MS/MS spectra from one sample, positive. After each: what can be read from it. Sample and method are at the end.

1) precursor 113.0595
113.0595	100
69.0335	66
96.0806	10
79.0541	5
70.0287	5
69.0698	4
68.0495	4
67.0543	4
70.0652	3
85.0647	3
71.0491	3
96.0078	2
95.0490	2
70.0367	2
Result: Composition C6H9O2+; not identified further. Confidence 1.00. Retention time: 239 s.
Ranked candidates for C6H10O3 [M+H-H2O]+: 0.39 (Hydroxyethyl)methacrylate, C=C(C)C(=O)OCCO; 0.61 none of these
Annotated peaks: 67.0543: C5H7+; 69.0335: C4H5O+; 69.0698: C5H9+; 85.0647: C5H9O+; 113.0595: C6H9O2+ precursor

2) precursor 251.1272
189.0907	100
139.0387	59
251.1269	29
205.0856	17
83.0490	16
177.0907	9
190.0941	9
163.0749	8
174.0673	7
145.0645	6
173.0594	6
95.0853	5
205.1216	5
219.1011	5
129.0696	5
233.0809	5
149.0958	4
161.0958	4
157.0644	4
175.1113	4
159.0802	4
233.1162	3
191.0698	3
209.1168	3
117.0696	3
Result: Likely formula C14H18O4 ([M+H]+, ion C14H19O4+). Confidence 0.90. Retention time: 247 s.
Annotated peaks: 83.0490: C5H7O+; 95.0853: C7H11+; 129.0696: C10H9+; 139.0387: C7H7O3+; 145.0645: C10H9O+; 149.0958: C10H13O+; 161.0958: C11H13O+; 163.0749: C10H11O2+; 173.0594: C11H9O2+; 177.0907: C11H13O2+; 189.0907: C12H13O2+; 205.0856: C12H13O3+; 205.1216: C13H17O2+; 219.1011: C13H15O3+; 251.1269: C14H19O4+ precursor

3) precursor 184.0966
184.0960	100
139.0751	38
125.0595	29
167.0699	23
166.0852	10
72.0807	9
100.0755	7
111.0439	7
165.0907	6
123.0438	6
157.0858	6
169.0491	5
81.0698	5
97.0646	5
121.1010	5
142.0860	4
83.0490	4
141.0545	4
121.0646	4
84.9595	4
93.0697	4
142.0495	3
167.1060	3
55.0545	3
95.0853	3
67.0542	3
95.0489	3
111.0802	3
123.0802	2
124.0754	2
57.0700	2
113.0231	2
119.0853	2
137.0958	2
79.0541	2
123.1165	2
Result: Composition C9H14NO3+; not identified further. Confidence 1.00. Retention time: 246 s.
Annotated peaks: 55.0545: C4H7+; 57.0700: C4H9+; 67.0542: C5H7+; 72.0807: C4H10N+; 79.0541: C6H7+; 81.0698: C6H9+; 83.0490: C5H7O+; 93.0697: C7H9+; 95.0489: C6H7O+; 95.0853: C7H11+; 97.0646: C6H9O+; 100.0755: C5H10NO+; 111.0439: C6H7O2+; 111.0802: C7H11O+; 113.0231: C5H5O3+; 121.0646: C8H9O+; 123.0438: C7H7O2+; 123.0802: C8H11O+; 124.0754: C7H10NO+; 125.0595: C7H9O2+; 139.0751: C8H11O2+; 141.0545: C7H9O3+; 142.0495: C6H8NO3+; 142.0860: C7H12NO2+; 157.0858: C8H13O3+; 166.0852: C9H12NO2+; 167.0699: C9H11O3+; 184.0960: C9H14NO3+ precursor

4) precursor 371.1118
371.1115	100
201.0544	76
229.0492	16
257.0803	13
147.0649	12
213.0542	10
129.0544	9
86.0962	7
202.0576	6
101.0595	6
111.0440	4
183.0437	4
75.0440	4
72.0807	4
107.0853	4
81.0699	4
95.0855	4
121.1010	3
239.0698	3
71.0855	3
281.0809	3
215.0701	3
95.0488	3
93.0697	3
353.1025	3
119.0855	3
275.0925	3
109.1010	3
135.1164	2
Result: Composition C20H19O7+; not identified further. Confidence 0.95. Retention time: 247 s.
Annotated peaks: 75.0440: C3H7O2+; 81.0699: C6H9+; 95.0855: C7H11+; 101.0595: C5H9O2+; 107.0853: C8H11+; 111.0440: C6H7O2+; 129.0544: C6H9O3+; 147.0649: C6H11O4+; 183.0437: C12H7O2+; 201.0544: C12H9O3+; 213.0542: C13H9O3+; 229.0492: C13H9O4+; 239.0698: C15H11O3+; 257.0803: C15H13O4+; 371.1115: C20H19O7+ precursor

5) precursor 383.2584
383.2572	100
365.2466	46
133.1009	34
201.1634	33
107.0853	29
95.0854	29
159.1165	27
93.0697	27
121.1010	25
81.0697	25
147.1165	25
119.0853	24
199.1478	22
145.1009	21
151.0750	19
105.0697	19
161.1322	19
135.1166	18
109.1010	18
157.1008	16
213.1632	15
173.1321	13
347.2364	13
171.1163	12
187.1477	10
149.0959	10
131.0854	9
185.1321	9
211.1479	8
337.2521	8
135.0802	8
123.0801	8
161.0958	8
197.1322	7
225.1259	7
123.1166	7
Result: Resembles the [M+H-H2O]+ spectrum of terpestacin (CC1=CCC2(C)C(=O)C(O)=C(C(C)CO)C2CC=C(C)C(O)CCC(C)=CCC1, m/z 385.2737); the precursor differs by -H2. That gives C25H35O3+. The scaffold is a hypothesis. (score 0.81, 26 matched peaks). Retention time: 250 s.
Annotated peaks: 81.0697: C6H9+; 93.0697: C7H9+; 95.0854: C7H11+; 105.0697: C8H9+; 107.0853: C8H11+; 109.1010: C8H13+; 119.0853: C9H11+; 123.1166: C9H15+; 131.0854: C10H11+; 133.1009: C10H13+; 135.1166: C10H15+; 145.1009: C11H13+; 147.1165: C11H15+; 151.0750: C9H11O2+; 157.1008: C12H13+; 159.1165: C12H15+; 161.1322: C12H17+; 171.1163: C13H15+; 173.1321: C13H17+; 185.1321: C14H17+; 187.1477: C14H19+; 199.1478: C15H19+; 201.1634: C15H21+; 213.1632: C16H21+; 347.2364: C25H31O+; 365.2466: C25H33O2+; 383.2572: C25H35O3+ precursor

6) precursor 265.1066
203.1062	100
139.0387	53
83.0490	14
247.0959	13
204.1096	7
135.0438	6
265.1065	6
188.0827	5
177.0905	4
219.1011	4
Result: Composition C14H17O5+; not identified further. Confidence 1.00. Retention time: 255 s.
Annotated peaks: 83.0490: C5H7O+; 135.0438: C8H7O2+; 139.0387: C7H7O3+; 177.0905: C11H13O2+; 203.1062: C13H15O2+; 247.0959: C14H15O4+; 265.1065: C14H17O5+ precursor

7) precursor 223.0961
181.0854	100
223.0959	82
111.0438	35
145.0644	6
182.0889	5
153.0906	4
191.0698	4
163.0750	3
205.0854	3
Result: Composition C12H15O4+; not identified further. Confidence 1.00. Retention time: 241 s.
Annotated peaks: 111.0438: C6H7O2+; 145.0644: C10H9O+; 153.0906: C9H13O2+; 181.0854: C10H13O3+; 223.0959: C12H15O4+ precursor

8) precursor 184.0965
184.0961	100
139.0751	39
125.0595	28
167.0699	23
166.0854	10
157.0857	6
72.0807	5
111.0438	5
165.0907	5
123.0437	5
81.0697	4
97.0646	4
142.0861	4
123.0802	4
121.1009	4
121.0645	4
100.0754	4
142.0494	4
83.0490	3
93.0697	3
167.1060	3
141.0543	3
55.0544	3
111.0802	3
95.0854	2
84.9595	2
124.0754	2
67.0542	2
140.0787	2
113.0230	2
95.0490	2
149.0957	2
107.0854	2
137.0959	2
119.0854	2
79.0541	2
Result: Composition C9H14NO3+; not identified further. Confidence 1.00. Retention time: 256 s.
Annotated peaks: 55.0544: C4H7+; 67.0542: C5H7+; 72.0807: C4H10N+; 79.0541: C6H7+; 81.0697: C6H9+; 83.0490: C5H7O+; 93.0697: C7H9+; 95.0490: C6H7O+; 95.0854: C7H11+; 97.0646: C6H9O+; 100.0754: C5H10NO+; 107.0854: C8H11+; 111.0438: C6H7O2+; 111.0802: C7H11O+; 113.0230: C5H5O3+; 121.0645: C8H9O+; 123.0437: C7H7O2+; 123.0802: C8H11O+; 124.0754: C7H10NO+; 125.0595: C7H9O2+; 139.0751: C8H11O2+; 141.0543: C7H9O3+; 142.0494: C6H8NO3+; 142.0861: C7H12NO2+; 157.0857: C8H13O3+; 166.0854: C9H12NO2+; 167.0699: C9H11O3+; 184.0961: C9H14NO3+ precursor

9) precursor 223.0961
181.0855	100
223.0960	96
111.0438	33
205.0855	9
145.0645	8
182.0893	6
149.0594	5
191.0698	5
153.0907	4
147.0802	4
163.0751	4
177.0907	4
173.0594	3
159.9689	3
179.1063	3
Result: Composition C12H15O4+; not identified further. Confidence 1.00. Retention time: 252 s.
Annotated peaks: 111.0438: C6H7O2+; 145.0645: C10H9O+; 147.0802: C10H11O+; 149.0594: C9H9O2+; 153.0907: C9H13O2+; 181.0855: C10H13O3+; 191.0698: C11H11O3+; 205.0855: C12H13O3+; 223.0960: C12H15O4+ precursor

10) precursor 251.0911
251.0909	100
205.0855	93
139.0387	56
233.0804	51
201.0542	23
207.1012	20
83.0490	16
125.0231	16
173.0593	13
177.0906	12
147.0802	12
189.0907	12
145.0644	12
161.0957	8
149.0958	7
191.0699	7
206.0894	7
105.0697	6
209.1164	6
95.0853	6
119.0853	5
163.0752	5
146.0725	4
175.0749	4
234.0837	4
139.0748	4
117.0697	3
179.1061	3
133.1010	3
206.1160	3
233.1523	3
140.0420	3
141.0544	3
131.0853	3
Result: Likely formula C13H14O5 ([M+H]+, ion C13H15O5+). Confidence 0.96. Retention time: 240 s.
Annotated peaks: 83.0490: C5H7O+; 95.0853: C7H11+; 105.0697: C8H9+; 119.0853: C9H11+; 125.0231: C6H5O3+; 139.0387: C7H7O3+; 145.0644: C10H9O+; 147.0802: C10H11O+; 149.0958: C10H13O+; 161.0957: C11H13O+; 163.0752: C10H11O2+; 173.0593: C11H9O2+; 175.0749: C11H11O2+; 177.0906: C11H13O2+; 189.0907: C12H13O2+; 191.0699: C11H11O3+; 201.0542: C12H9O3+; 205.0855: C12H13O3+; 207.1012: C12H15O3+; 233.0804: C13H13O4+; 251.0909: C13H15O5+ precursor

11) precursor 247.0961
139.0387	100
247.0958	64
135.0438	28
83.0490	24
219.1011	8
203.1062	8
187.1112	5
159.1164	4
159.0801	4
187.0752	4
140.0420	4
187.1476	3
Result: Composition C14H15O4+; not identified further. Confidence 1.00. Retention time: 245 s.
Annotated peaks: 83.0490: C5H7O+; 135.0438: C8H7O2+; 139.0387: C7H7O3+; 203.1062: C13H15O2+; 219.1011: C13H15O3+; 247.0958: C14H15O4+ precursor

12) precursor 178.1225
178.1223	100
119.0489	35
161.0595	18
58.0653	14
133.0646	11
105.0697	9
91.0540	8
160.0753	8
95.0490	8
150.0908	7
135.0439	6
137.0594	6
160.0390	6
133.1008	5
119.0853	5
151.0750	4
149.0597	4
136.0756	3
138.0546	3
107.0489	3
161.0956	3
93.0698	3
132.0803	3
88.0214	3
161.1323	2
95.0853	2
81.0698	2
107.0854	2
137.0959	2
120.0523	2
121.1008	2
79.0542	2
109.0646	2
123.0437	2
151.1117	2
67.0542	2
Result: Composition C11H16NO+; not identified further. Confidence 0.96. Retention time: 243 s.
Ranked candidates for C11H16NO [M]+: 0.25 (2-formylphenyl)methyl-trimethylazanium, C[N+](C)(C)Cc1ccccc1C=O; 0.04 trimethyl(phenacyl)azanium, C[N+](C)(C)CC(=O)c1ccccc1; 0.03 (3-formylphenyl)methyl-trimethylazanium, C[N+](C)(C)Cc1cccc(C=O)c1; 0.68 none of these
Annotated peaks: 58.0653: C3H8N+; 67.0542: C5H7+; 79.0542: C6H7+; 81.0698: C6H9+; 91.0540: C7H7+; 93.0698: C7H9+; 95.0490: C6H7O+; 95.0853: C7H11+; 105.0697: C8H9+; 107.0489: C7H7O+; 107.0854: C8H11+; 109.0646: C7H9O+; 119.0489: C8H7O+; 119.0853: C9H11+; 132.0803: C9H10N+; 133.0646: C9H9O+; 133.1008: C10H13+; 136.0756: C8H10NO+; 137.0959: C9H13O+; 150.0908: C9H12NO+; 151.1117: C10H15O+; 161.0956: C11H13O+; 178.1223: C11H16NO+ precursor

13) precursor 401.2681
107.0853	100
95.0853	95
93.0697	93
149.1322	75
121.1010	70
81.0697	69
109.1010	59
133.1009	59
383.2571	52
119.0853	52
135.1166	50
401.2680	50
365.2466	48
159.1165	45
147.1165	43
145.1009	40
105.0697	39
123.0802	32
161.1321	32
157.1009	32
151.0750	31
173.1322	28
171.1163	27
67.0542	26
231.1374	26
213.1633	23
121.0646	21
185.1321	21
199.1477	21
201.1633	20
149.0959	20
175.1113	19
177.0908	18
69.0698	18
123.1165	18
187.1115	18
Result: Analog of terpestacin (CC1=CCC2(C)C(=O)C(=O)C(=C(C)CO)C2CCC(C)C(O)CCC(C)=CCC1); mass difference -2.0157, -H2. That gives C25H36O4 ([M+H]+). Suggests two fewer hydrogens (one more ring or double bond). The formula is firmer than the structure. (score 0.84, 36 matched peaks). Retention time: 242 s.
Annotated peaks: 81.0697: C6H9+; 93.0697: C7H9+; 95.0853: C7H11+; 105.0697: C8H9+; 107.0853: C8H11+; 109.1010: C8H13+; 119.0853: C9H11+; 121.0646: C8H9O+; 123.0802: C8H11O+; 123.1165: C9H15+; 133.1009: C10H13+; 135.1166: C10H15+; 145.1009: C11H13+; 147.1165: C11H15+; 149.0959: C10H13O+; 149.1322: C11H17+; 151.0750: C9H11O2+; 157.1009: C12H13+; 159.1165: C12H15+; 161.1321: C12H17+; 171.1163: C13H15+; 173.1322: C13H17+; 175.1113: C12H15O+; 177.0908: C11H13O2+; 185.1321: C14H17+; 187.1115: C13H15O+; 199.1477: C15H19+; 365.2466: C25H33O2+; 383.2571: C25H35O3+; 401.2680: C25H37O4+ precursor

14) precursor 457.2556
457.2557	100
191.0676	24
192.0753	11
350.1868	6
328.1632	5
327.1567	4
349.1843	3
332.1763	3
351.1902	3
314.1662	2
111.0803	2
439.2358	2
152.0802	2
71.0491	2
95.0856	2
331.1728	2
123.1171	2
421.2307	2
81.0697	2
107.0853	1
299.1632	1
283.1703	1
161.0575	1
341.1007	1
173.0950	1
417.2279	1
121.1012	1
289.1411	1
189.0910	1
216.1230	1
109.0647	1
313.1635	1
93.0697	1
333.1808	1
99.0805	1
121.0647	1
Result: Likely formula C25H38O6 ([M+Na]+, ion C25H38NaO6+). Confidence 0.97. Retention time: 247 s.
Annotated peaks: 71.0491: C4H7O+; 81.0697: C6H9+; 93.0697: C7H9+; 95.0856: C7H11+; 99.0805: C6H11O+; 107.0853: C8H11+; 109.0647: C7H9O+; 111.0803: C7H11O+; 121.0647: C8H9O+; 123.1171: C9H15+; 161.0575: C8H10NaO2+; 173.0950: C12H13O+; 189.0910: C12H13O2+; 191.0676: C9H12NaO3+; 289.1411: C15H22NaO4+; 299.1632: C19H23O3+; 313.1635: C16H25O6+; 327.1567: C18H24NaO4+; 328.1632: C18H25NaO4+•; 457.2557: C25H38NaO6+ precursor

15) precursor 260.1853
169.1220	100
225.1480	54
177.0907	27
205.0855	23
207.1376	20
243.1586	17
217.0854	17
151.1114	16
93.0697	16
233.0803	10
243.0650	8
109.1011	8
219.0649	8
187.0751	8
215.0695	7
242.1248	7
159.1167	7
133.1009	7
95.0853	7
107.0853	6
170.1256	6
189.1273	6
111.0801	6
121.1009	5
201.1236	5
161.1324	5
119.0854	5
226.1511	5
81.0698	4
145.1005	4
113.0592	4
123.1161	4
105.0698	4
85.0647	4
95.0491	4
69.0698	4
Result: Likely formula C13H22O4 ([M+NH4]+, ion C13H26NO4+). Confidence 0.97. Retention time: 245 s.
Annotated peaks: 81.0698: C6H9+; 85.0647: C5H9O+; 93.0697: C7H9+; 95.0491: C6H7O+; 95.0853: C7H11+; 105.0698: C8H9+; 107.0853: C8H11+; 109.1011: C8H13+; 111.0801: C7H11O+; 113.0592: C6H9O2+; 119.0854: C9H11+; 123.1161: C9H15+; 133.1009: C10H13+; 145.1005: C11H13+; 151.1114: C10H15O+; 159.1167: C12H15+; 161.1324: C12H17+; 169.1220: C10H17O2+; 189.1273: C13H17O+; 207.1376: C13H19O2+; 225.1480: C13H21O3+; 243.1586: C13H23O4+

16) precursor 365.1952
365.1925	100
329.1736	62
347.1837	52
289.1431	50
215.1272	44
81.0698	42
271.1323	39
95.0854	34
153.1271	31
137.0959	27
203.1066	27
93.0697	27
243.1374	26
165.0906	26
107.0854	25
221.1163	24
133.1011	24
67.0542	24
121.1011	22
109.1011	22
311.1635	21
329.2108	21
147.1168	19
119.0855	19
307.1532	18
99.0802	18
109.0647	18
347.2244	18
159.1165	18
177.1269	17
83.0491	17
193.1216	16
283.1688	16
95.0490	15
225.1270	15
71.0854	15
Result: Unknown. Retention time: 242 s.

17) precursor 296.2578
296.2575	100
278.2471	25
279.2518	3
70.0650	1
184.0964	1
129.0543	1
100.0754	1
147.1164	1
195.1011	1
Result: Composition C18H34NO2+; not identified further. Confidence 1.00. Retention time: 241 s.
Annotated peaks: 70.0650: C4H8N+; 100.0754: C5H10NO+; 278.2471: C18H32NO+; 296.2575: C18H34NO2+ precursor

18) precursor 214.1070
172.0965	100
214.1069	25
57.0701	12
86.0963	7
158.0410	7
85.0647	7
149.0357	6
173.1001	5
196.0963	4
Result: Composition C10H16NO4+; not identified further. Confidence 1.00. Retention time: 247 s.
Annotated peaks: 57.0701: C4H9+; 85.0647: C5H9O+; 86.0963: C5H12N+; 172.0965: C8H14NO3+; 196.0963: C10H14NO3+; 214.1069: C10H16NO4+ precursor

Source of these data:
Species: Alternaria
Acquired on: Q Exactive
Preparation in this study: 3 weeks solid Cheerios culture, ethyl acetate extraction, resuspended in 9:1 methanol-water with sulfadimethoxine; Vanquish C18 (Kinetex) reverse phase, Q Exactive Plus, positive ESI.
Extract: ethyl acetate
Method: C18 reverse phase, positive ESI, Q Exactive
Material: fungal culture extract
Time: 3 weeks
Project: Chemical and Genetic Fungal Diversity
Keywords: LCMS, ALTERNARIA
